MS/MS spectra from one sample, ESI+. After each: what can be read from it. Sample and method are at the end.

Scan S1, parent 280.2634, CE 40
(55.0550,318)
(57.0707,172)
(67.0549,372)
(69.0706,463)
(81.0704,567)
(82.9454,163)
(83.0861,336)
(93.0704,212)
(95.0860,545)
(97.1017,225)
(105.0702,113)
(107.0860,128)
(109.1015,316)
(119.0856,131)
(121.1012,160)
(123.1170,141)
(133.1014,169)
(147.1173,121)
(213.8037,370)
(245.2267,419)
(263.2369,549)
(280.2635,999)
Ion formula C18H34NO+; adduct and structure open. Elutes at 8.3 min.
Fragment ions: m/z 280.2635 precursor; m/z 263.2369 C18H31O+ loss of NH3; m/z 245.2267 C18H29+ loss of H2O + NH3; m/z 147.1173 C11H15+; m/z 133.1014 C10H13+; m/z 123.1170 C9H15+; m/z 121.1012 C9H13+; m/z 119.0856 C9H11+; m/z 109.1015 C8H13+; m/z 107.0860 C8H11+; m/z 105.0702 C8H9+; m/z 97.1017 C7H13+; m/z 95.0860 C7H11+; m/z 93.0704 C7H9+; m/z 83.0861 C6H11+; m/z 81.0704 C6H9+; m/z 69.0706 C5H9+; m/z 67.0549 C5H7+; m/z 57.0707 C4H9+; m/z 55.0550 C4H7+

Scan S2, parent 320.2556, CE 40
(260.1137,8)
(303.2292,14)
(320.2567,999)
Ion formula C18H35NNaO2+; adduct and structure open. Another ion of the same compound would help confirm this. Elutes at 8.3 min.
Fragment ions: m/z 320.2567 precursor; m/z 303.2292 C18H32NaO2+ loss of NH3

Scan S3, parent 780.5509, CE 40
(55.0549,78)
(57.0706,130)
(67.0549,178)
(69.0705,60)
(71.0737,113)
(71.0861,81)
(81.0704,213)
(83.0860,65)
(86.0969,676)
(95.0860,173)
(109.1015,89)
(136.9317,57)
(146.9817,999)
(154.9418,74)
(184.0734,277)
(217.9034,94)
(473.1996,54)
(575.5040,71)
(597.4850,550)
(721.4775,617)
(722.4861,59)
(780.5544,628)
Ion formula C42H80NNaO8P+; adduct and structure open. Elutes at 8.3 min.
Fragment ions: m/z 780.5544 precursor; m/z 721.4775 C39H71NaO8P+ loss of C3H9N; m/z 146.9817 C2H5NaO4P+; m/z 109.1015 C8H13+; m/z 95.0860 C7H11+; m/z 86.0969 C5H12N+; m/z 83.0860 C6H11+; m/z 81.0704 C6H9+; m/z 71.0861 C5H11+; m/z 69.0705 C5H9+; m/z 67.0549 C5H7+; m/z 57.0706 C4H9+; m/z 55.0549 C4H7+

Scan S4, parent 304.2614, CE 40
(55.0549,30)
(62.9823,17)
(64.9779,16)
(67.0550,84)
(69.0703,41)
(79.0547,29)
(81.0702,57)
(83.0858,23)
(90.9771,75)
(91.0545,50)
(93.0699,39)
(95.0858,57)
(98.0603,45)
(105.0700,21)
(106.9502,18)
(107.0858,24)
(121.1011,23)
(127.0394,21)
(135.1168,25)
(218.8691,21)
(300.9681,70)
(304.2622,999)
Ion formula C18H35NNaO+; adduct and structure open. Another ion of the same compound would help confirm this. Elutes at 8.3 min.
Fragment ions: m/z 304.2622 precursor; m/z 135.1168 C10H15+; m/z 121.1011 C9H13+; m/z 107.0858 C8H11+; m/z 105.0700 C8H9+; m/z 98.0603 C5H8NO+; m/z 95.0858 C7H11+; m/z 93.0699 C7H9+; m/z 91.0545 C7H7+; m/z 83.0858 C6H11+; m/z 81.0702 C6H9+; m/z 79.0547 C6H7+; m/z 69.0703 C5H9+; m/z 67.0550 C5H7+; m/z 55.0549 C4H7+

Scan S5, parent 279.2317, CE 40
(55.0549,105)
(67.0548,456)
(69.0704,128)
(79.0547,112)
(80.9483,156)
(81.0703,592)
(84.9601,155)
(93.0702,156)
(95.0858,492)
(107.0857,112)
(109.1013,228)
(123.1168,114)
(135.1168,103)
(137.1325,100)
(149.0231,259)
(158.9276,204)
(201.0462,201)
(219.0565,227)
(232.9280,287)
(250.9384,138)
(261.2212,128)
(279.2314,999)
Ion formula C18H31O2+; adduct and structure open. Elutes at 8.4 min.
Fragment ions: m/z 279.2314 precursor; m/z 261.2212 C18H29O+ loss of H2O; m/z 137.1325 C10H17+; m/z 135.1168 C10H15+; m/z 123.1168 C9H15+; m/z 109.1013 C8H13+; m/z 107.0857 C8H11+; m/z 95.0858 C7H11+; m/z 93.0702 C7H9+; m/z 81.0703 C6H9+; m/z 79.0547 C6H7+; m/z 69.0704 C5H9+; m/z 67.0548 C5H7+; m/z 55.0549 C4H7+

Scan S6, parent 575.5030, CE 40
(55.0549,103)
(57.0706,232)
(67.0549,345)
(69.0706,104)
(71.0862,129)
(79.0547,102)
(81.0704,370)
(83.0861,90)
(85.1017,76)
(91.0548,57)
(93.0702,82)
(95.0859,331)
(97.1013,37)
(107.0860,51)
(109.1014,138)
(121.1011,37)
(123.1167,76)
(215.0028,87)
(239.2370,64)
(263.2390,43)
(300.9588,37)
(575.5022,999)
C37H67O4+; most likely C37H68O5 as [M+H-H2O]+. No structure assigned. Elutes at 8.4 min.
Fragment ions: m/z 575.5022 precursor; m/z 239.2370 C16H31O+; m/z 123.1167 C9H15+; m/z 121.1011 C9H13+; m/z 109.1014 C8H13+; m/z 107.0860 C8H11+; m/z 97.1013 C7H13+; m/z 95.0859 C7H11+; m/z 93.0702 C7H9+; m/z 91.0548 C7H7+; m/z 85.1017 C6H13+; m/z 83.0861 C6H11+; m/z 81.0704 C6H9+; m/z 79.0547 C6H7+; m/z 71.0862 C5H11+; m/z 69.0706 C5H9+; m/z 67.0549 C5H7+; m/z 57.0706 C4H9+; m/z 55.0549 C4H7+

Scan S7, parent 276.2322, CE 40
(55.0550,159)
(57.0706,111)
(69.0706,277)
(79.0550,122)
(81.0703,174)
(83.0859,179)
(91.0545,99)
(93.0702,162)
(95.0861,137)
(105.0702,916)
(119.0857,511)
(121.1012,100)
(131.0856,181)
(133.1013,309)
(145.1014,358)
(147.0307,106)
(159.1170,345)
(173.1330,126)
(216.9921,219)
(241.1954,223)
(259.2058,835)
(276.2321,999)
Ion formula C18H30NO+; adduct and structure open. Elutes at 8.4 min.
Fragment ions: m/z 276.2321 precursor; m/z 259.2058 C18H27O+ loss of NH3; m/z 241.1954 C18H25+ loss of H2O + NH3; m/z 173.1330 C13H17+; m/z 159.1170 C12H15+; m/z 145.1014 C11H13+; m/z 133.1013 C10H13+; m/z 131.0856 C10H11+; m/z 121.1012 C9H13+; m/z 119.0857 C9H11+; m/z 105.0702 C8H9+; m/z 95.0861 C7H11+; m/z 93.0702 C7H9+; m/z 91.0545 C7H7+; m/z 83.0859 C6H11+; m/z 81.0703 C6H9+; m/z 79.0550 C6H7+; m/z 69.0706 C5H9+; m/z 57.0706 C4H9+; m/z 55.0550 C4H7+

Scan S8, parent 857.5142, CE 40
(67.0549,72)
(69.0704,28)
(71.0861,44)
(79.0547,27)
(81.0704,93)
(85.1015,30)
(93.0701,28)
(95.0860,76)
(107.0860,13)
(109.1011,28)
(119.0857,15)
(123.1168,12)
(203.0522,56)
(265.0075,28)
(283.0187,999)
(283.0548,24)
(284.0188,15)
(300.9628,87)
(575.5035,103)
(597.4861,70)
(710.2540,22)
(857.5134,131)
C43H79NaO13P+; most likely C43H79O13P as [M+Na]+. No structure assigned. Elutes at 8.4 min.
Fragment ions: m/z 857.5134 precursor; m/z 283.0187 C6H13NaO9P+; m/z 95.0860 C7H11+; m/z 81.0704 C6H9+; m/z 71.0861 C5H11+; m/z 67.0549 C5H7+

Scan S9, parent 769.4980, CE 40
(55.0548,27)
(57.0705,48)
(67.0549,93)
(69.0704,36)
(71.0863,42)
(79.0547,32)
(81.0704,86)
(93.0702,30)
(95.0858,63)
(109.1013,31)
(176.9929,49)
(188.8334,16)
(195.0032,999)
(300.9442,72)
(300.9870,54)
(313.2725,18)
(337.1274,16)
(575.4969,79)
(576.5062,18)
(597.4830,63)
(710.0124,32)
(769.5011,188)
C40H75NaO10P+; most likely C40H75O10P as [M+Na]+. No structure assigned. Elutes at 8.4 min.
Fragment ions: m/z 769.5011 precursor; m/z 195.0032 C3H9NaO6P+; m/z 176.9929 C3H7NaO5P+; m/z 95.0858 C7H11+; m/z 81.0704 C6H9+; m/z 71.0863 C5H11+; m/z 67.0549 C5H7+; m/z 57.0705 C4H9+

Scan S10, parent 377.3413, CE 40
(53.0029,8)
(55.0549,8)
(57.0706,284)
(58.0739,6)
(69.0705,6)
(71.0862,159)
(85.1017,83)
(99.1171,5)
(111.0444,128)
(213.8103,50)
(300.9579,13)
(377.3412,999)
Ion formula C25H45O2+; adduct and structure open. Elutes at 8.5 min.
Fragment ions: m/z 377.3412 precursor; m/z 111.0444 C6H7O2+; m/z 85.1017 C6H13+; m/z 71.0862 C5H11+; m/z 57.0706 C4H9+

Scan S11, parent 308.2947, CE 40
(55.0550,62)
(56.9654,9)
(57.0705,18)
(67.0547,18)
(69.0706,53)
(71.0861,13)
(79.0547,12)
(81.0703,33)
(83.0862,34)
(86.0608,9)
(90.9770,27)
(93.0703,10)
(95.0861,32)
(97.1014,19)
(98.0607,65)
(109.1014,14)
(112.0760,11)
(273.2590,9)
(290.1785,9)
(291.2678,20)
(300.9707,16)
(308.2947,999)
Ion formula C20H38NO+; adduct and structure open. Elutes at 8.5 min.
Fragment ions: m/z 308.2947 precursor; m/z 273.2590 C20H33+ loss of H2O + NH3; m/z 112.0760 C6H10NO+; m/z 109.1014 C8H13+; m/z 98.0607 C5H8NO+; m/z 97.1014 C7H13+; m/z 95.0861 C7H11+; m/z 93.0703 C7H9+; m/z 86.0608 C4H8NO+; m/z 83.0862 C6H11+; m/z 81.0703 C6H9+; m/z 79.0547 C6H7+; m/z 71.0861 C5H11+; m/z 69.0706 C5H9+; m/z 67.0547 C5H7+; m/z 57.0705 C4H9+; m/z 55.0550 C4H7+

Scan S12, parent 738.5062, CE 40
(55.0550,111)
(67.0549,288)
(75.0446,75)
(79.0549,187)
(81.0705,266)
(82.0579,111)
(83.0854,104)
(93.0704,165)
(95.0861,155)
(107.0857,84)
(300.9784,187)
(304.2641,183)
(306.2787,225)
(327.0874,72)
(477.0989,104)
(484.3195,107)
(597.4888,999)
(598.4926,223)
PE 36:5, C41H72NO8P, [M+H]+; phosphatidylethanolamine by its class-specific fragments. Elutes at 8.5 min.
Fragment ions: m/z 597.4888 C39H65O4+; m/z 484.3195 C26H47NO5P+; m/z 304.2641 C20H34NO+; m/z 107.0857 C8H11+; m/z 95.0861 C7H11+; m/z 93.0704 C7H9+; m/z 83.0854 C6H11+; m/z 81.0705 C6H9+; m/z 79.0549 C6H7+; m/z 75.0446 C3H7O2+; m/z 67.0549 C5H7+; m/z 55.0550 C4H7+

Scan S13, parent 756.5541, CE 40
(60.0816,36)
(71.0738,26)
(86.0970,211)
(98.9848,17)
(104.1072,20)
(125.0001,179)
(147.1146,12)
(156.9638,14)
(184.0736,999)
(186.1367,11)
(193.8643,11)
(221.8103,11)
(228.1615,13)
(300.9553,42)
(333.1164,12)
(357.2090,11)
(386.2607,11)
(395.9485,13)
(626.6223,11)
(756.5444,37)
Fragments are those of a phosphatidylcholine. Mass fits PC 34:3, C42H78NO8P, as [M+H]+. Elutes at 8.5 min.
Fragment ions: m/z 184.0736 C5H15NO4P+; m/z 125.0001 C2H6O4P+; m/z 86.0970 C5H12N+

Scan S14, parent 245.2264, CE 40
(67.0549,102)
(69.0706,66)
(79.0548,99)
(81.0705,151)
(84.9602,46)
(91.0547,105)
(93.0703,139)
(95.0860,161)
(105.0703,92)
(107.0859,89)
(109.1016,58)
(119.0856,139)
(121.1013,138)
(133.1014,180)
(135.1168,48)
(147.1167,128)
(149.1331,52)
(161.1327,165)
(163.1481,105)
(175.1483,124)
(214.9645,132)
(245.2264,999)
Ion formula C18H29+; adduct and structure open. Elutes at 8.5 min.
Fragment ions: m/z 245.2264 precursor; m/z 175.1483 C13H19+ loss of C5H10; m/z 163.1481 C12H19+ loss of C6H10; m/z 161.1327 C12H17+ loss of C6H12; m/z 149.1331 C11H17+ loss of C7H12; m/z 147.1167 C11H15+ loss of C7H14; m/z 135.1168 C10H15+; m/z 133.1014 C10H13+; m/z 121.1013 C9H13+; m/z 119.0856 C9H11+; m/z 109.1016 C8H13+; m/z 107.0859 C8H11+; m/z 105.0703 C8H9+; m/z 95.0860 C7H11+; m/z 93.0703 C7H9+; m/z 91.0547 C7H7+; m/z 81.0705 C6H9+; m/z 79.0548 C6H7+; m/z 69.0706 C5H9+; m/z 67.0549 C5H7+

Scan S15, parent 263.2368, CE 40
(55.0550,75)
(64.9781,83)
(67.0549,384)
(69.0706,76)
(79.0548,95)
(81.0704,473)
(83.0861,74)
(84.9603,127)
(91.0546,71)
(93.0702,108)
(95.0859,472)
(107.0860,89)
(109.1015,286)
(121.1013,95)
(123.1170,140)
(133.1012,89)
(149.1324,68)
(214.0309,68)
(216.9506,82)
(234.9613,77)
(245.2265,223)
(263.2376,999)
Ion formula C18H31O+; adduct and structure open. Elutes at 8.5 min.
Fragment ions: m/z 263.2376 precursor; m/z 245.2265 C18H29+ loss of H2O; m/z 149.1324 C11H17+; m/z 133.1012 C10H13+; m/z 123.1170 C9H15+; m/z 121.1013 C9H13+; m/z 109.1015 C8H13+; m/z 107.0860 C8H11+; m/z 95.0859 C7H11+; m/z 93.0702 C7H9+; m/z 91.0546 C7H7+; m/z 83.0861 C6H11+; m/z 81.0704 C6H9+; m/z 79.0548 C6H7+; m/z 69.0706 C5H9+; m/z 67.0549 C5H7+; m/z 55.0550 C4H7+

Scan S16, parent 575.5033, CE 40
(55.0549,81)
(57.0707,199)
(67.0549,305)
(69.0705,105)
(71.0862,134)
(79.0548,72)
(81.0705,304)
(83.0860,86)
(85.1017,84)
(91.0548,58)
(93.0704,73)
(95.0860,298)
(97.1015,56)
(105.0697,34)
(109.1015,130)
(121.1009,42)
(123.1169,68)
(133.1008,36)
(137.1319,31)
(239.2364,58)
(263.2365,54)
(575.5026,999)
C37H67O4+; most likely C37H68O5 as [M+H-H2O]+. No structure assigned. Elutes at 8.6 min.
Fragment ions: m/z 575.5026 precursor; m/z 137.1319 C10H17+; m/z 133.1008 C10H13+; m/z 123.1169 C9H15+; m/z 121.1009 C9H13+; m/z 109.1015 C8H13+; m/z 105.0697 C8H9+; m/z 97.1015 C7H13+; m/z 95.0860 C7H11+; m/z 93.0704 C7H9+; m/z 91.0548 C7H7+; m/z 85.1017 C6H13+; m/z 83.0860 C6H11+; m/z 81.0705 C6H9+; m/z 79.0548 C6H7+; m/z 71.0862 C5H11+; m/z 69.0705 C5H9+; m/z 67.0549 C5H7+; m/z 57.0707 C4H9+; m/z 55.0549 C4H7+

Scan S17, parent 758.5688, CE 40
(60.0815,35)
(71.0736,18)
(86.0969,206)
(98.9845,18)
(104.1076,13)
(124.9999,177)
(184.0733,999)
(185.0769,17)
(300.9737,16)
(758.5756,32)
phosphatidylcholine; PC 34:2; C42H80NO8P; [M+H]+. Elutes at 8.6 min.
Fragment ions: m/z 758.5756 precursor; m/z 184.0733 C5H15NO4P+; m/z 124.9999 C2H6O4P+; m/z 86.0969 C5H12N+

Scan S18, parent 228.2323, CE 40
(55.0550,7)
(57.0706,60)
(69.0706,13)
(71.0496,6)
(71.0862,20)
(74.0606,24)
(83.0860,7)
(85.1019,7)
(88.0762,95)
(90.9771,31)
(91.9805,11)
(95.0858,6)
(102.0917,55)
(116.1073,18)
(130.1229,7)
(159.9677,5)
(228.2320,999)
[M+H]+ of C14H29NO: Tetradecanamide, CCCCCCCCCCCCCC(N)=O, or an isomer much like it. Elutes at 8.6 min.
Fragment ions: m/z 228.2320 precursor; m/z 130.1229 C7H16NO+ loss of C7H14; m/z 116.1073 C6H14NO+; m/z 102.0917 C5H12NO+; m/z 95.0858 C7H11+; m/z 88.0762 C4H10NO+; m/z 85.1019 C6H13+; m/z 83.0860 C6H11+; m/z 74.0606 C3H8NO+; m/z 71.0862 C5H11+; m/z 71.0496 C4H7O+; m/z 69.0706 C5H9+; m/z 57.0706 C4H9+; m/z 55.0550 C4H7+
Candidates for C14H29NO [M+H]+, with the chance of each: Tetradecanamide, CCCCCCCCCCCCCC(N)=O 0.92; none of these 0.08

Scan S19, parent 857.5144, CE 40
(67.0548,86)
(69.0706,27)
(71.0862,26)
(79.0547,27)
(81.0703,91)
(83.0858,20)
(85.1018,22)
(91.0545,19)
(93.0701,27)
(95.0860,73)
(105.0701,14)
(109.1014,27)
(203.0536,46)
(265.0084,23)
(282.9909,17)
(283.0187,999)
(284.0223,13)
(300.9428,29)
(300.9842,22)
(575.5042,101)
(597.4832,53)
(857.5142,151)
C43H79NaO13P+; most likely C43H79O13P as [M+Na]+. No structure assigned. Elutes at 8.6 min.
Fragment ions: m/z 857.5142 precursor; m/z 283.0187 C6H13NaO9P+; m/z 203.0536 C6H12NaO6+; m/z 95.0860 C7H11+; m/z 81.0703 C6H9+; m/z 67.0548 C5H7+

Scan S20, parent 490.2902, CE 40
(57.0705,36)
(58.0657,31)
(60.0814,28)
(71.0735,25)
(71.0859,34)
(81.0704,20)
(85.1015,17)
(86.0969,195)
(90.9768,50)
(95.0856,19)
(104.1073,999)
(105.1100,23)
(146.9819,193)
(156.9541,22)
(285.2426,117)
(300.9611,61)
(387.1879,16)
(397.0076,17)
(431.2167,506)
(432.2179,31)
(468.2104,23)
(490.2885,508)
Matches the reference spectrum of LPC 14:0: C22H46NO7P, ion [M+Na]+. Elutes at 8.6 min.
Fragment ions: m/z 490.2885 precursor; m/z 431.2167 C19H37NaO7P+ loss of C3H9N; m/z 285.2426 C17H33O3+; m/z 146.9819 C2H5NaO4P+; m/z 104.1073 C5H14NO+; m/z 86.0969 C5H12N+

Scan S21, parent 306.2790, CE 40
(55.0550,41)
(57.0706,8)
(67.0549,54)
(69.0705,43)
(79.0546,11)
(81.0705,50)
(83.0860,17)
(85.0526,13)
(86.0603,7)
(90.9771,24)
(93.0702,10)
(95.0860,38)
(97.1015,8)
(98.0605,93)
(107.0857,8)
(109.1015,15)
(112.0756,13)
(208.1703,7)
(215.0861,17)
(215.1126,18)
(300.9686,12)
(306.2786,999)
Ion formula C20H36NO+; adduct and structure open. Possibly formed in the source. Elutes at 8.6 min.
Fragment ions: m/z 306.2786 precursor; m/z 208.1703 C13H22NO+ loss of C7H14; m/z 112.0756 C6H10NO+; m/z 109.1015 C8H13+; m/z 107.0857 C8H11+; m/z 98.0605 C5H8NO+; m/z 97.1015 C7H13+; m/z 95.0860 C7H11+; m/z 93.0702 C7H9+; m/z 86.0603 C4H8NO+; m/z 83.0860 C6H11+; m/z 81.0705 C6H9+; m/z 79.0546 C6H7+; m/z 69.0705 C5H9+; m/z 67.0549 C5H7+; m/z 57.0706 C4H9+; m/z 55.0550 C4H7+

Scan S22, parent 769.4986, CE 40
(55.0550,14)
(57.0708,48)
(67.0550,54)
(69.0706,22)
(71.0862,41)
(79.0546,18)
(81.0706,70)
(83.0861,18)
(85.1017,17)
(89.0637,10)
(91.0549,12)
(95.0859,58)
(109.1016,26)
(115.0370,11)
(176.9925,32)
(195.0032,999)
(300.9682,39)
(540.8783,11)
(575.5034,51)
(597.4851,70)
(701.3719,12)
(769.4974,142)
C40H75NaO10P+; most likely C40H75O10P as [M+Na]+. No structure assigned. Elutes at 8.6 min.
Fragment ions: m/z 769.4974 precursor; m/z 195.0032 C3H9NaO6P+; m/z 95.0859 C7H11+; m/z 81.0706 C6H9+; m/z 71.0862 C5H11+; m/z 67.0550 C5H7+; m/z 57.0708 C4H9+

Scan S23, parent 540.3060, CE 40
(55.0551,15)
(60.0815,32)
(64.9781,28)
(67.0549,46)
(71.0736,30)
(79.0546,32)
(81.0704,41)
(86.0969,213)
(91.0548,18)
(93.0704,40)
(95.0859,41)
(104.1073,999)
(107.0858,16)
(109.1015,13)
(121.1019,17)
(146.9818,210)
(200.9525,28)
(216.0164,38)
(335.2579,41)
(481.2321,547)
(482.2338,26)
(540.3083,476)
Ion formula C26H48NNaO7P+; adduct and structure open. Elutes at 8.6 min.
Fragment ions: m/z 540.3083 precursor; m/z 481.2321 C23H39NaO7P+ loss of C3H9N; m/z 146.9818 C2H5NaO4P+; m/z 104.1073 C5H14NO+; m/z 95.0859 C7H11+; m/z 86.0969 C5H12N+; m/z 81.0704 C6H9+; m/z 67.0549 C5H7+

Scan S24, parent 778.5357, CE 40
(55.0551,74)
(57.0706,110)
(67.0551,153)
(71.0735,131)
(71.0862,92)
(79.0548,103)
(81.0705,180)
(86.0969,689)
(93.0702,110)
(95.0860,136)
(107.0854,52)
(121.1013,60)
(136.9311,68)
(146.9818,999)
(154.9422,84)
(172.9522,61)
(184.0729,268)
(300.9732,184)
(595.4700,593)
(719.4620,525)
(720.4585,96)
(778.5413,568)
C42H78NNaO8P+; most likely C42H78NO8P as [M+Na]+. No structure assigned. Elutes at 8.6 min.
Fragment ions: m/z 778.5413 precursor; m/z 720.4585 C38H68NNaO8P+ loss of C4H10; m/z 719.4620 C39H69NaO8P+ loss of C3H9N; m/z 146.9818 C2H5NaO4P+; m/z 121.1013 C9H13+; m/z 107.0854 C8H11+; m/z 95.0860 C7H11+; m/z 93.0702 C7H9+; m/z 86.0969 C5H12N+; m/z 81.0705 C6H9+; m/z 79.0548 C6H7+; m/z 71.0862 C5H11+; m/z 67.0551 C5H7+; m/z 57.0706 C4H9+; m/z 55.0551 C4H7+

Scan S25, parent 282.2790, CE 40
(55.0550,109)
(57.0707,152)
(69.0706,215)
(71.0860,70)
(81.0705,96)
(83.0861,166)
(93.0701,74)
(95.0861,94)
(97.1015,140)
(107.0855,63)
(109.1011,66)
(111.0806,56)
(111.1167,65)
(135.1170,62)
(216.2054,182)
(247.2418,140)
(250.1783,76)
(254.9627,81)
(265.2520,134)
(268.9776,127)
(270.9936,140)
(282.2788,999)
Ion formula C18H36NO+; adduct and structure open. Likely class: Fatty Acyls. Elutes at 8.6 min.
Fragment ions: m/z 282.2788 precursor; m/z 247.2418 C18H31+ loss of H2O + NH3; m/z 135.1170 C10H15+; m/z 111.1167 C8H15+; m/z 111.0806 C7H11O+; m/z 109.1011 C8H13+; m/z 107.0855 C8H11+; m/z 97.1015 C7H13+; m/z 95.0861 C7H11+; m/z 93.0701 C7H9+; m/z 83.0861 C6H11+; m/z 81.0705 C6H9+; m/z 71.0860 C5H11+; m/z 69.0706 C5H9+; m/z 57.0707 C4H9+; m/z 55.0550 C4H7+

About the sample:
Organism: Triticum aestivum
Acquired on: Thermo Q Exactive HF-X Orbitrap
Sample metadata: material: grain; method: positive polarity, C18; strain: Zhoumai 22; extract: 80% methanol; sample source: wheat grains; chromatography: Reversed phase; Thermo Hypersil GOLD C18 (100 x 2.1mm, 1.9um)
Project: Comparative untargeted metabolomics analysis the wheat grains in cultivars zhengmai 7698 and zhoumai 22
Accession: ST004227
